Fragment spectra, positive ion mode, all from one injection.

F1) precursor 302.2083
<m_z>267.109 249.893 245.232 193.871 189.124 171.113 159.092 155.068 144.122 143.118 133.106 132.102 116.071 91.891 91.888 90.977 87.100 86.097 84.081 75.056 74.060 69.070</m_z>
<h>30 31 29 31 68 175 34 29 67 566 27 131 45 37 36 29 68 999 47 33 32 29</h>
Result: Level 3: related to the [M+H]+ ion of Leucylvaline, CC(C)CC(N)C(=O)NC(C(=O)O)C(C)C, with +C3H5NO (+71.0371 Da). So [M+H]+ of C14H27N3O4. The scaffold is a hypothesis. RT = 152 s.
Annotated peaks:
189.124: C8H17N2O3+
143.118: C7H15N2O+
132.102: C6H14NO2+
116.071: C5H10NO2+
86.097: C5H12N+
74.060: C3H8NO+
69.070: C5H9+

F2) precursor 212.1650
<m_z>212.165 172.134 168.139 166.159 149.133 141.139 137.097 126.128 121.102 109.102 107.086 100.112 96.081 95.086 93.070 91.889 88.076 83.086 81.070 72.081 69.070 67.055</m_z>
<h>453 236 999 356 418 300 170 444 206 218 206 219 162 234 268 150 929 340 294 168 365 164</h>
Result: Ion formula C12H22NO2+; adduct and structure open. Estimated probability 0.95. RT = 212 s.
Annotated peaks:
212.165: C12H22NO2+ (precursor)
172.134: C9H18NO2+ (C3H4 lost)
168.139: C10H18NO+ (C2H4O lost)
166.159: C11H20N+ (CH2O2 lost)
149.133: C11H17+ (CH5NO2 lost)
137.097: C9H13O+ (C3H9NO lost)
126.128: C8H16N+ (C4H6O2 lost)
121.102: C9H13+ (C3H9NO2 lost)
109.102: C8H13+
107.086: C8H11+
100.112: C6H14N+
96.081: C6H10N+
95.086: C7H11+
93.070: C7H9+
88.076: C4H10NO+
83.086: C6H11+
81.070: C6H9+
72.081: C4H10N+
69.070: C5H9+
67.055: C5H7+

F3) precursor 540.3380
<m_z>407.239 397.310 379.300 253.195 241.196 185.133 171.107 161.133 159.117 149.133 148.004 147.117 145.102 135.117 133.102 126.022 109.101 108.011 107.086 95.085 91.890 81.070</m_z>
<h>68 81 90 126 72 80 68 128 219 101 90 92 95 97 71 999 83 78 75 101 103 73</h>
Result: Best ion formula, uncertain: C29H50NO6S+. This ion alone may not settle the call. Estimated probability 0.56. RT = 233 s.
Annotated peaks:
397.310: C27H41O2+
379.300: C27H39O+
253.195: C19H25+
241.196: C18H25+
185.133: C14H17+
161.133: C12H17+
159.117: C12H15+
149.133: C11H17+
147.117: C11H15+
145.102: C11H13+
135.117: C10H15+
133.102: C10H13+
126.022: C2H8NO3S+
109.101: C8H13+
108.011: C2H6NO2S+
107.086: C8H11+
95.085: C7H11+
81.070: C6H9+

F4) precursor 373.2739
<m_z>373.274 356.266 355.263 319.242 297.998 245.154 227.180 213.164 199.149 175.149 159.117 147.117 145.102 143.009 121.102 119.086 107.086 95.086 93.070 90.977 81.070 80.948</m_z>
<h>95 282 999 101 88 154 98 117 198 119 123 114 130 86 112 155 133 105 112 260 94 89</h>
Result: Ion formula C24H37O3+; adduct and structure open. Class: Steroids and steroid derivatives. Estimated probability 1.00. RT = 256 s.
Annotated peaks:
373.274: C24H37O3+ (precursor)
355.263: C24H35O2+ (H2O lost)
319.242: C24H31+ (3 H2O lost)
245.154: C16H21O2+
227.180: C17H23+
213.164: C16H21+
199.149: C15H19+
175.149: C13H19+
159.117: C12H15+
147.117: C11H15+
145.102: C11H13+
121.102: C9H13+
119.086: C9H11+
107.086: C8H11+
95.086: C7H11+
93.070: C7H9+
81.070: C6H9+

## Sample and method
Organism: Mus musculus
MS platform: Q Exactive
Treatment: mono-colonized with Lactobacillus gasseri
Material: feces
Project: Mono-Colonized GF Reporter Mice
